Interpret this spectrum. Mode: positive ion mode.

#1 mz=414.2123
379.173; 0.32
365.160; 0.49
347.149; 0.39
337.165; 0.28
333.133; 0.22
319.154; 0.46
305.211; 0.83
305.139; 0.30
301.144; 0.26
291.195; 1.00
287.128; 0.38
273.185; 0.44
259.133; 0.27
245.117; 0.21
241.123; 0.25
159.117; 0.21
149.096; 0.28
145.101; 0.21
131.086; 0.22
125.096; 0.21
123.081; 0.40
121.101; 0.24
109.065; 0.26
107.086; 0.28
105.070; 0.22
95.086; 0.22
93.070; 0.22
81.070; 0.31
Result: Likely formula C20H28O8 ([M+NH4]+, ion C20H32NO8+). Confidence 0.99. tR 8.3 min.

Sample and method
Source given for the study: environmental samples
Instrument: Q Exactive
Study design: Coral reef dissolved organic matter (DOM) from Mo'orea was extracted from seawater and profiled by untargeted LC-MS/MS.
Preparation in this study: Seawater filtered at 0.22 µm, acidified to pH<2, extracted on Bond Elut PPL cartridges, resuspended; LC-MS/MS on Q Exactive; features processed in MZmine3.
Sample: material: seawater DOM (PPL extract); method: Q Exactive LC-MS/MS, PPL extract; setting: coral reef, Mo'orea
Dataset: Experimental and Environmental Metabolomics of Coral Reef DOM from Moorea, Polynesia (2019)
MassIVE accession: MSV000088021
